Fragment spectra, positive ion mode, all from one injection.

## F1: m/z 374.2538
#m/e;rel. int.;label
81.0701;69;C6H9+
93.0700;39;
95.0493;40;C6H7O+
95.0855;71;C7H11+
107.0857;36;
109.0649;35;
109.1011;44;C8H13+
111.0441;37;
115.0391;205;C5H7O3+
121.1012;41;
123.0804;104;C8H11O+
133.1013;36;
137.0962;36;
139.1120;30;
141.0911;52;C8H13O2+
149.0964;33;
151.0754;63;C9H11O2+
167.1068;77;C10H15O2+
169.0865;44;C9H13O3+
187.0961;38;
195.1017;333;C11H15O3+ (C8H21NO3 lost)
199.1331;51;C11H19O3+ (C8H17NO3 lost)
223.0968;173;
227.1280;79;C12H19O4+ (C7H17NO2 lost)
233.1540;168;
247.1693;75;C16H23O2+ (C3H13NO4 lost)
251.1645;40;
255.1225;171;
265.1801;222;C16H25O3+ (C3H11NO3 lost)
275.1645;999;C17H23O3+ (C2H13NO3 lost)
289.1804;29;
293.1747;93;C17H25O4+ (C2H11NO2 lost)
307.1908;562;C18H27O4+ (CH9NO2 lost)
325.2033;48;
339.2168;54;C19H31O5+ (H2O + NH3 lost)
343.2123;76;C18H31O6+ (CH5N lost)
Interpretation: C19H36NO6+; most likely C19H32O6 as [M+NH4]+. No structure assigned. Eluted at 9.5 min.

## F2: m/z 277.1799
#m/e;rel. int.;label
81.0701;375;C6H9+ (C11H16O3 lost)
85.0649;179;C5H9O+ (C12H16O2 lost)
93.0700;198;C7H9+ (C10H16O3 lost)
95.0858;383;C7H11+ (C10H14O3 lost)
107.0859;333;C8H11+ (C9H14O3 lost)
109.1013;313;C8H13+ (C9H12O3 lost)
119.0853;278;C9H11+ (C8H14O3 lost)
121.1016;378;
123.1166;286;C9H15+ (C8H10O3 lost)
133.1015;328;C10H13+ (C7H12O3 lost)
135.1167;296;C10H15+ (C7H10O3 lost)
137.0598;999;C8H9O2+ (C9H16O lost)
143.0858;212;C11H11+ (C6H14O3 lost)
145.1013;225;C11H13+ (C6H12O3 lost)
147.1172;339;C11H15+ (C6H10O3 lost)
149.0962;235;C10H13O+ (C7H12O2 lost)
149.1330;176;C11H17+ (C6H8O3 lost)
157.1012;343;C12H13+ (C5H12O3 lost)
159.1178;193;C12H15+ (C5H10O3 lost)
161.0966;246;C11H13O+ (C6H12O2 lost)
161.1322;242;C12H17+ (C5H8O3 lost)
171.1169;197;C13H15+ (C4H10O3 lost)
175.0756;180;C11H11O2+ (C6H14O lost)
175.1121;213;C12H15O+ (C5H10O2 lost)
185.1331;228;C14H17+ (C3H8O3 lost)
199.1481;472;C15H19+ (C2H6O3 lost)
201.1640;225;C15H21+ (C2H4O3 lost)
203.1072;210;C13H15O2+ (C4H10O lost)
217.1225;386;C14H17O2+ (C3H8O lost)
217.1580;323;C15H21O+ (C2H4O2 lost)
231.1746;210;C16H23O+ (CH2O2 lost)
241.1945;330;
245.1540;763;C16H21O2+ (CH4O lost)
259.1705;189;C17H23O2+ (H2O lost)
259.2061;514;
277.1800;701;C17H25O3+ (precursor)
Interpretation: The ion is C17H25O3+. Eluted at 9.5 min.

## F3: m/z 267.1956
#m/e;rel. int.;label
79.0545;152;C6H7+ (C10H20O3 lost)
81.0702;353;C6H9+ (C10H18O3 lost)
83.0857;160;C6H11+ (C10H16O3 lost)
91.0545;167;C7H7+ (C9H20O3 lost)
93.0700;240;C7H9+ (C9H18O3 lost)
95.0494;141;C6H7O+ (C10H20O2 lost)
95.0857;447;C7H11+ (C9H16O3 lost)
97.0650;152;C6H9O+ (C10H18O2 lost)
97.1014;161;C7H13+ (C9H14O3 lost)
105.0700;255;C8H9+ (C8H18O3 lost)
107.0855;258;C8H11+ (C8H16O3 lost)
109.0651;144;C7H9O+ (C9H18O2 lost)
109.1014;421;C8H13+ (C8H14O3 lost)
119.0857;379;C9H11+ (C7H16O3 lost)
121.1013;395;
123.0804;240;C8H11O+ (C8H16O2 lost)
123.1173;120;C9H15+ (C7H12O3 lost)
125.0962;173;C8H13O+ (C8H14O2 lost)
133.1014;478;C10H13+ (C6H14O3 lost)
135.1171;251;C10H15+ (C6H12O3 lost)
137.0602;133;C8H9O2+ (C8H18O lost)
137.0962;290;C9H13O+ (C7H14O2 lost)
147.1171;559;C11H15+ (C5H12O3 lost)
161.1325;149;C12H17+ (C4H10O3 lost)
175.1491;131;C13H19+ (C3H8O3 lost)
189.1279;159;C13H17O+ (C3H10O2 lost)
189.1639;433;C14H21+ (C2H6O3 lost)
193.1233;122;C12H17O2+ (C4H10O lost)
203.1794;432;C15H23+ (CH2O2 + H2O lost)
207.1391;125;C13H19O2+ (C3H8O lost)
207.1735;169;
217.1600;123;
231.1751;199;C16H23O+ (2 H2O lost)
235.1697;999;C15H23O2+ (CH4O lost)
249.1853;605;C16H25O2+ (H2O lost)
267.1964;761;C16H27O3+ (precursor)
Interpretation: The ion is C16H27O3+. Eluted at 9.5 min.
Possible structures for C16H26O3 [M+H]+ (probability): COC(=O)C=C(C)CCC=C(C)CCC1OC1(C)C 0.08; not listed 0.92

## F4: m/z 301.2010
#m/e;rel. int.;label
79.0544;30;
81.0701;94;C6H9+
83.0493;56;C5H7O+
83.0856;38;
85.0285;23;
93.0700;56;C7H9+
95.0856;102;C7H11+
97.0649;33;
99.0441;22;
107.0855;52;C8H11+ (C8H18O5 lost)
109.1013;47;C8H13+ (C8H16O5 lost)
111.0441;243;C6H7O2+ (C10H22O3 lost)
121.0648;22;
121.1012;88;
125.0598;38;
129.0545;27;
131.0855;31;
135.0804;37;
137.0598;28;
139.0753;37;
149.1326;45;C11H17+ (C5H12O5 lost)
153.0912;34;
159.1168;51;C12H15+ (C4H14O5 lost)
163.1483;100;C12H19+ (C4H10O5 lost)
173.1324;79;C13H17+ (C3H12O5 lost)
181.1587;449;C12H21O+ (C4H8O4 lost)
183.1167;27;
191.1431;56;C13H19O+ (C3H10O4 lost)
201.1274;58;C14H17O+ (C2H12O4 lost)
209.1537;158;C13H21O2+ (C3H8O3 lost)
219.1381;73;C14H19O2+ (C2H10O3 lost)
237.1486;491;C14H21O3+ (C2H8O2 lost)
241.1589;30;
251.2000;24;
255.1591;999;C14H23O4+ (C2H6O lost)
269.1757;44;C15H25O4+ (CH4O lost)
Interpretation: C16H29O5+; most likely C16H28O5 as [M+H]+. No structure assigned. Eluted at 9.5 min.

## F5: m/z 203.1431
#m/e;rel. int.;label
83.0493;42;C5H7O+ (C9H12 lost)
133.1015;21;
143.0859;24;
155.0854;30;
157.1013;73;C12H13+ (C2H6O lost)
159.1170;43;C12H15+ (C2H4O lost)
161.0960;24;
161.1327;39;
170.1091;495;C13H14+•
173.1326;48;C13H17+ (CH2O lost)
185.1326;999;C14H17+ (H2O lost)
203.1432;863;C14H19O+ (precursor)
Interpretation: The ion is C14H19O+. Eluted at 9.5 min.

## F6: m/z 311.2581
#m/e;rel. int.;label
79.0545;225;C6H7+
81.0702;709;C6H9+
83.0858;424;C6H11+
93.0699;308;C7H9+
95.0856;738;C7H11+
97.1013;313;C7H13+
105.0700;180;C8H9+
107.0855;546;C8H11+
109.0647;176;C7H9O+
109.1012;661;C8H13+
111.0442;175;C6H7O2+
111.0805;181;C7H11O+
119.0858;216;C9H11+ (C10H24O3 lost)
121.1012;519;
123.0804;181;C8H11O+ (C11H24O2 lost)
123.1169;314;C9H15+ (C10H20O3 lost)
133.1010;247;C10H13+ (C9H22O3 lost)
135.1169;353;C10H15+ (C9H20O3 lost)
137.0962;182;C9H13O+ (C10H22O2 lost)
147.1171;196;C11H15+ (C8H20O3 lost)
149.0961;227;C10H13O+ (C9H22O2 lost)
149.1326;229;C11H17+ (C8H18O3 lost)
151.0758;171;C9H11O2+ (C10H24O lost)
159.1169;166;C12H15+ (C7H20O3 lost)
163.1123;191;C11H15O+ (C8H20O2 lost)
167.1068;999;C10H15O2+ (C9H20O lost)
195.1017;384;
209.1171;875;
227.1279;237;
233.1897;173;C16H25O+ (C3H10O2 lost)
251.2015;319;C16H27O2+ (C3H8O lost)
261.1852;171;
275.2006;369;
279.1956;307;
293.2121;548;
311.2568;743;C19H35O3+ (precursor)
Interpretation: The ion is C19H35O3+. Eluted at 9.6 min.

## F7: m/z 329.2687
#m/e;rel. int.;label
79.0546;243;C6H7+
81.0701;907;C6H9+
83.0857;430;C6H11+
93.0700;426;C7H9+
95.0856;873;C7H11+
97.0649;216;C6H9O+
97.1013;420;C7H13+
99.0807;121;C6H11O+
107.0857;457;C8H11+
109.1013;634;C8H13+
111.0442;130;C6H7O2+
111.0804;211;C7H11O+
111.1170;143;C8H15+
121.1013;999;
123.1170;469;C9H15+
125.0962;206;C8H13O+
131.0858;131;C10H11+ (C9H26O4 lost)
133.1013;342;C10H13+ (C9H24O4 lost)
135.1169;731;C10H15+ (C9H22O4 lost)
137.1328;190;C10H17+ (C9H20O4 lost)
139.1119;185;C9H15O+ (C10H22O3 lost)
145.1012;141;C11H13+ (C8H24O4 lost)
147.1171;130;C11H15+ (C8H22O4 lost)
149.1326;415;C11H17+ (C8H20O4 lost)
163.1483;141;C12H19+ (C7H18O4 lost)
169.1223;144;C10H17O2+ (C9H20O2 lost)
210.1214;168;
219.2111;770;C16H27+ (C3H10O4 lost)
237.2220;535;C16H29O+ (C3H8O3 lost)
251.2009;360;C16H27O2+ (C3H10O2 lost)
261.1855;263;
279.1956;540;
297.2065;445;
311.1653;153;
311.2007;181;
311.2581;482;C19H35O3+ (H2O lost)
Interpretation: The ion is C19H37O4+. Likely class: Glycerolipids. Eluted at 9.6 min.

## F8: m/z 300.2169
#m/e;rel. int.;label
81.0700;28;
83.0857;34;
85.1013;65;C6H13+
95.0856;110;C7H11+
97.1012;38;
107.0856;53;C8H11+ (C8H19NO4 lost)
109.1013;141;C8H13+ (C8H17NO4 lost)
121.1012;53;
123.1169;95;C9H15+ (C7H15NO4 lost)
135.0805;82;C9H11O+ (C7H19NO3 lost)
135.1169;51;C10H15+ (C6H15NO4 lost)
137.0962;34;
139.0753;33;
149.0962;57;C10H13O+ (C6H17NO3 lost)
149.1324;29;
151.1482;53;C11H19+ (C5H11NO4 lost)
153.0911;46;C9H13O2+ (C7H17NO2 lost)
157.0497;62;C7H9O4+ (C9H21N lost)
163.0755;40;C10H11O2+ (C6H19NO2 lost)
163.1482;109;C12H19+ (C4H11NO4 lost)
165.1639;123;C12H21+ (C4H9NO4 lost)
173.1326;51;C13H17+ (C3H13NO4 lost)
177.0912;35;
181.0860;47;
187.1483;49;C14H19+ (C2H11NO4 lost)
191.1430;57;C13H19O+ (C3H11NO3 lost)
195.1016;100;
205.1588;128;C14H21O+ (C2H9NO3 lost)
209.1537;85;C13H21O2+ (C3H9NO2 lost)
223.1693;36;
233.1538;158;C15H21O2+ (CH9NO2 lost)
237.1847;31;
247.1693;45;C16H23O2+ (2 H2O + NH3 lost)
251.1643;95;C15H23O3+ (CH7NO lost)
265.1799;102;C16H25O3+ (H2O + NH3 lost)
283.1906;999;C16H27O4+ (NH3 lost)
Interpretation: C16H30NO4+; most likely C16H26O4 as [M+NH4]+. No structure assigned. Eluted at 9.6 min.

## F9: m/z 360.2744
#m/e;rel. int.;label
81.0701;549;C6H9+
83.0858;174;C6H11+
91.0543;154;C7H7+
93.0700;126;C7H9+
95.0856;543;C7H11+
97.1012;235;C7H13+
99.0805;120;C6H11O+
107.0856;135;C8H11+
109.1013;481;C8H13+
111.0805;112;C7H11O+
119.0858;116;C9H11+
121.1014;213;
123.1169;260;C9H15+
125.0961;119;C8H13O+
133.1013;249;C10H13+
135.1169;256;C10H15+
137.0963;149;C9H13O+
137.1323;156;C10H17+
139.1117;202;C9H15O+
147.1169;256;C11H15+
149.1328;178;C11H17+
151.1119;264;C10H15O+
155.1069;162;C9H15O2+
165.1275;249;C11H17O+ (C8H21NO4 lost)
183.1388;127;C11H19O2+ (C8H19NO3 lost)
197.1544;111;C12H21O2+ (C7H17NO3 lost)
229.1953;552;C17H25+ (C2H13NO5 lost)
247.2058;667;C17H27O+ (C2H11NO4 lost)
249.2214;109;C17H29O+ (C2H9NO4 lost)
265.2164;454;C17H29O2+ (C2H9NO3 lost)
275.2008;534;C18H27O2+ (CH11NO3 lost)
279.2321;750;C18H31O2+ (CH7NO3 lost)
293.2113;999;C18H29O3+ (CH9NO2 lost)
307.2272;288;C19H31O3+ (2 H2O + NH3 lost)
311.2218;239;C18H31O4+ (CH7NO lost)
325.2375;802;C19H33O4+ (H2O + NH3 lost)
Interpretation: The ion is C19H38NO5+. Eluted at 9.6 min.

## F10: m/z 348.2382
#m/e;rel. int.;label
79.0545;87;C6H7+
81.0701;77;C6H9+
83.0857;354;C6H11+
93.0700;63;C7H9+
95.0856;68;C7H11+
97.0649;126;C6H9O+
97.1013;297;C7H13+
107.0857;129;C8H11+
109.1013;50;C8H13+
111.0805;858;C7H11O+
115.0755;78;C6H11O2+
121.1015;62;
125.0598;389;C7H9O2+
125.0962;529;C8H13O+
129.0910;999;C7H13O2+
133.1012;58;C10H13+
135.0805;106;C9H11O+
139.0755;224;C8H11O2+
143.0704;808;C7H11O3+
143.1067;201;C8H15O2+
153.0912;131;C9H13O2+ (C8H21NO4 lost)
157.0861;523;C8H13O3+ (C9H21NO3 lost)
157.1223;189;C9H17O2+ (C8H17NO4 lost)
161.0811;59;C7H13O4+ (C10H21NO2 lost)
161.1328;54;C12H17+ (C5H17NO6 lost)
171.1020;148;C9H15O3+ (C8H19NO3 lost)
175.0967;520;C8H15O4+ (C9H19NO2 lost)
185.1177;74;C10H17O3+ (C7H17NO3 lost)
187.1118;91;C13H15O+ (C4H19NO5 lost)
189.1122;953;C9H17O4+ (C8H17NO2 lost)
203.1279;678;C10H19O4+ (C7H15NO2 lost)
249.1851;123;C16H25O2+ (CH9NO4 lost)
281.1758;60;C16H25O4+ (CH9NO2 lost)
281.2088;64;
317.1962;106;C16H29O6+ (CH5N lost)
331.2133;44;
Interpretation: The ion is C17H34NO6+. Eluted at 9.7 min.

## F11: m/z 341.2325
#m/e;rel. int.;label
79.0545;93;C6H7+
81.0701;292;C6H9+
83.0857;177;C6H11+
93.0698;148;C7H9+
95.0492;75;C6H7O+
95.0857;346;C7H11+
97.0649;78;C6H9O+
97.1013;144;C7H13+
105.0700;76;C8H9+
107.0856;201;C8H11+
109.1014;299;C8H13+
111.0805;98;C7H11O+
119.0857;87;C9H11+
121.1013;272;
123.0805;144;C8H11O+
123.1169;189;C9H15+
125.0962;140;C8H13O+
133.1012;131;C10H13+
135.1171;195;C10H15+
137.0962;89;C9H13O+
137.1326;97;C10H17+
139.1120;86;C9H15O+
145.1015;84;C11H13+ (C8H20O5 lost)
147.1168;109;C11H15+ (C8H18O5 lost)
149.0962;71;C10H13O+ (C9H20O4 lost)
149.1324;122;C11H17+ (C8H16O5 lost)
161.1324;80;C12H17+ (C7H16O5 lost)
173.1325;74;C13H17+ (C6H16O5 lost)
207.1384;79;C13H19O2+ (C6H14O3 lost)
263.2011;286;C17H27O2+ (C2H6O3 lost)
273.1852;101;C18H25O2+ (CH8O3 lost)
291.1958;999;C18H27O3+ (CH6O2 lost)
291.2316;126;
305.2478;150;
309.2072;169;C18H29O4+ (CH4O lost)
323.2578;102;
Interpretation: The ion is C19H33O5+. Eluted at 9.7 min.

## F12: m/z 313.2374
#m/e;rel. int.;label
79.0544;225;C6H7+
81.0702;663;C6H9+
83.0859;430;C6H11+
91.0544;236;C7H7+
93.0700;475;C7H9+
95.0491;171;C6H7O+
95.0857;740;C7H11+
97.0647;187;C6H9O+
97.1014;245;C7H13+
105.0702;280;C8H9+
107.0854;460;C8H11+
109.1012;781;C8H13+
111.0805;178;C7H11O+
119.0856;373;C9H11+ (C9H22O4 lost)
121.1011;515;
123.0804;202;C8H11O+ (C10H22O3 lost)
123.1168;326;C9H15+ (C9H18O4 lost)
125.0961;305;C8H13O+ (C10H20O3 lost)
131.0854;173;C10H11+ (C8H22O4 lost)
133.1011;419;C10H13+ (C8H20O4 lost)
135.1169;368;C10H15+ (C8H18O4 lost)
137.0961;231;C9H13O+ (C9H20O3 lost)
147.1169;362;C11H15+ (C7H18O4 lost)
149.0961;167;C10H13O+ (C8H20O3 lost)
149.1327;255;C11H17+ (C7H16O4 lost)
151.1121;226;C10H15O+ (C8H18O3 lost)
161.1326;282;C12H17+ (C6H16O4 lost)
165.1275;216;C11H17O+ (C7H16O3 lost)
179.1431;211;C12H19O+ (C6H14O3 lost)
217.1949;185;
231.2110;194;C17H27+ (CH6O4 lost)
249.1847;266;
249.2216;227;
263.2000;228;
277.2168;999;C18H29O2+ (2 H2O lost)
295.2271;699;C18H31O3+ (H2O lost)
Interpretation: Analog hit: FA 18:2;O3 | [M+H-H2O]+ | delta +2.0157 | +H2. (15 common, 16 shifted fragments) That gives C18H33O4+. The link is tentative. Eluted at 9.7 min.

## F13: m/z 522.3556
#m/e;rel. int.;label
81.0700;21;
86.0966;180;C5H12N+
95.0857;36;
104.1071;854;C5H14NO+
121.1014;23;
124.9997;54;C2H6O4P+
135.1169;31;
184.0735;999;C5H15NO4P+
237.2219;29;
311.2590;26;
339.2904;22;
504.3470;96;
522.3570;224;C26H53NO7P+ (precursor)
Interpretation: Level 3: LPC 18:1 | C26H52NO7P | [M+H]+. Eluted at 9.7 min.

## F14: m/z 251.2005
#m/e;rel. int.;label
79.0544;334;C6H7+ (C10H20O2 lost)
81.0701;730;C6H9+ (C10H18O2 lost)
83.0857;104;C6H11+ (C10H16O2 lost)
85.1012;87;C6H13+ (C10H14O2 lost)
91.0544;109;C7H7+ (C9H20O2 lost)
93.0700;617;C7H9+ (C9H18O2 lost)
95.0856;611;C7H11+ (C9H16O2 lost)
97.0650;144;C6H9O+ (C10H18O lost)
97.1013;111;C7H13+ (C9H14O2 lost)
105.0697;135;C8H9+ (C8H18O2 lost)
107.0856;642;C8H11+ (C8H16O2 lost)
109.1013;517;C8H13+ (C8H14O2 lost)
111.0805;91;C7H11O+ (C9H16O lost)
119.0857;144;C9H11+ (C7H16O2 lost)
121.1012;999;
123.0804;93;C8H11O+ (C8H16O lost)
123.1167;284;C9H15+ (C7H12O2 lost)
125.0961;246;C8H13O+ (C8H14O lost)
131.0856;121;C10H11+ (C6H16O2 lost)
133.1014;155;C10H13+ (C6H14O2 lost)
135.1169;568;C10H15+ (C6H12O2 lost)
139.1116;261;C9H15O+ (C7H12O lost)
145.1012;108;
147.1165;133;C11H15+ (C5H12O2 lost)
149.0237;112;
149.0960;108;C10H13O+ (C6H14O lost)
149.1326;238;C11H17+ (C5H10O2 lost)
159.1172;148;
163.1118;129;C11H15O+ (C5H12O lost)
163.1484;98;C12H19+ (C4H8O2 lost)
173.1327;133;C13H17+ (C3H10O2 lost)
205.1952;453;C15H25+ (CH2O2 lost)
215.1797;224;C16H23+ (2 H2O lost)
219.1379;112;
233.1897;265;C16H25O+ (H2O lost)
251.2005;518;C16H27O2+ (precursor)
Interpretation: The ion is C16H27O2+. Eluted at 9.7 min.

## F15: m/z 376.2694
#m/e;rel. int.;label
81.0701;128;C6H9+
83.0493;155;C5H7O+
83.0857;106;C6H11+
93.0700;86;C7H9+
95.0857;86;C7H11+
97.0649;108;C6H9O+
97.1013;75;C7H13+
101.0598;216;C5H9O2+
107.0856;95;C8H11+
109.1012;78;C8H13+
111.0441;999;C6H7O2+
111.0804;84;C7H11O+
115.0754;410;C6H11O2+
121.1014;95;
125.0961;71;C8H13O+
129.0547;376;C6H9O3+
129.0911;80;C7H13O2+
133.1010;61;C10H13+
135.1170;71;C10H15+
143.0704;602;C7H11O3+
143.1067;82;C8H15O2+
147.0653;105;C6H11O4+
147.1168;85;C11H15+
149.1327;74;C11H17+
159.1175;57;C12H15+
161.0810;553;C7H13O4+
163.1481;168;C12H19+
181.1585;160;C12H21O+ (C7H17NO5 lost)
193.1221;112;C12H17O2+ (C7H21NO4 lost)
195.1377;57;C12H19O2+ (C7H19NO4 lost)
199.1695;92;C12H23O2+ (C7H15NO4 lost)
213.1850;132;C13H25O2+ (C6H13NO4 lost)
225.1483;84;
309.2076;80;
327.2171;69;C18H31O5+ (CH7NO lost)
359.2450;61;
Interpretation: C19H38NO6+; most likely C19H34O6 as [M+NH4]+. No structure assigned. Likely class: Fatty Acyls. Eluted at 9.7 min.

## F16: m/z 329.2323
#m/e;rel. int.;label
81.0701;548;C6H9+
83.0856;188;C6H11+
91.0543;95;C7H7+
93.0698;214;C7H9+
95.0856;999;C7H11+
97.0650;85;C6H9O+
97.1012;138;C7H13+
99.0806;87;C6H11O+
105.0700;93;C8H9+
107.0856;217;C8H11+
109.1013;611;C8H13+
111.0443;256;
119.0856;166;C9H11+
121.1013;307;
123.1170;232;C9H15+
131.0856;87;C10H11+ (C8H22O5 lost)
133.1016;156;C10H13+ (C8H20O5 lost)
135.0804;102;
135.1169;264;C10H15+ (C8H18O5 lost)
137.0960;102;C9H13O+ (C9H20O4 lost)
137.1325;88;C10H17+ (C8H16O5 lost)
145.1012;130;C11H13+ (C7H20O5 lost)
147.1169;190;C11H15+ (C7H18O5 lost)
149.0960;107;
149.1323;137;C11H17+ (C7H16O5 lost)
159.1172;113;C12H15+ (C6H18O5 lost)
161.1321;122;C12H17+ (C6H16O5 lost)
205.1958;85;
223.2054;248;
251.2013;213;C16H27O2+ (C2H6O3 lost)
261.1852;113;C17H25O2+ (CH8O3 lost)
261.2213;136;
279.1958;409;C17H27O3+ (CH6O2 lost)
279.2321;512;
297.2066;755;C17H29O4+ (CH4O lost)
311.2577;87;
Interpretation: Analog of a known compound (O=C(O)CCCCCCCCCCC(=O)CCCCC(=O)O); mass difference +14.0157, +CH2. 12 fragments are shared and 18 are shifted. Formula C18H32O5, [M+H]+. The scaffold is a hypothesis. Eluted at 9.7 min.

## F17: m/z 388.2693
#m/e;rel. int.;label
81.0700;384;C6H9+
91.0542;233;C7H7+
93.0701;234;C7H9+
95.0855;602;C7H11+
97.1011;231;C7H13+
107.0858;366;C8H11+
109.1011;504;C8H13+
111.0805;221;C7H11O+
111.1168;202;C8H15+
119.0857;801;C9H11+
121.1012;539;
123.0805;227;C8H11O+
123.1170;227;C9H15+
125.0963;254;C8H13O+
127.1119;274;C8H15O+
133.1012;295;C10H13+
137.0962;999;C9H13O+
151.1118;192;C10H15O+
155.1064;281;C9H15O2+
163.1116;192;C11H15O+
165.0910;318;C10H13O2+
169.1228;263;C10H17O2+
170.1179;438;C9H16NO2+
181.1220;283;C11H17O2+
201.1122;864;C10H17O4+ (C10H21NO2 lost)
214.1448;251;C11H20NO3+ (C9H18O3 lost)
215.1265;240;
279.1960;340;C17H27O3+ (C3H11NO3 lost)
289.1792;345;C18H25O3+ (C2H13NO3 lost)
303.1956;197;C19H27O3+ (CH11NO3 lost)
303.2322;207;
307.1913;210;C18H27O4+ (C2H11NO2 lost)
307.2633;256;
321.2072;896;C19H29O4+ (CH9NO2 lost)
353.2697;220;
357.2271;546;C19H33O6+ (CH5N lost)
Interpretation: The ion is C20H38NO6+. Eluted at 9.8 min.

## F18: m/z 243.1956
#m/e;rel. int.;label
79.0544;32;
81.0701;292;C6H9+ (C8H18O3 lost)
83.0857;327;C6H11+ (C8H16O3 lost)
85.0649;26;
87.0807;26;
91.0541;22;
93.0700;86;C7H9+ (C7H18O3 lost)
95.0856;671;C7H11+ (C7H16O3 lost)
97.0649;41;C6H9O+ (C8H18O2 lost)
97.1012;97;C7H13+ (C7H14O3 lost)
99.0804;31;
101.0961;43;C6H13O+ (C8H14O2 lost)
105.0700;45;C8H9+ (C6H18O3 lost)
107.0856;60;C8H11+ (C6H16O3 lost)
109.1013;552;C8H13+ (C6H14O3 lost)
111.0805;60;C7H11O+ (C7H16O2 lost)
119.0856;63;C9H11+ (C5H16O3 lost)
121.1013;21;
123.1169;126;C9H15+ (C5H12O3 lost)
133.1013;89;C10H13+ (C4H14O3 lost)
135.1169;127;
147.1169;81;C11H15+ (C3H12O3 lost)
165.1639;320;C12H21+ (C2H6O3 lost)
175.1482;291;C13H19+ (CH8O3 lost)
183.1744;66;C12H23O+ (C2H4O2 lost)
193.1588;73;C13H21O+ (CH6O2 lost)
211.1693;106;C13H23O2+ (CH4O lost)
229.1801;999;C13H25O3+ (CH2 lost)
Interpretation: C14H27O3+; most likely C14H26O3 as [M+H]+. No structure assigned. Eluted at 9.8 min.
Possible structures for C14H26O3 [M+H]+ (probability): methyl 11-oxotridecanoate, CCC(=O)CCCCCCCCCC(=O)OC 0.14; not listed 0.86

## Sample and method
Source given for the study: environmental samples
Material: algae extract 45% in marine DOM
Extract: PPL solid-phase extraction
Method: laboratory 1
Data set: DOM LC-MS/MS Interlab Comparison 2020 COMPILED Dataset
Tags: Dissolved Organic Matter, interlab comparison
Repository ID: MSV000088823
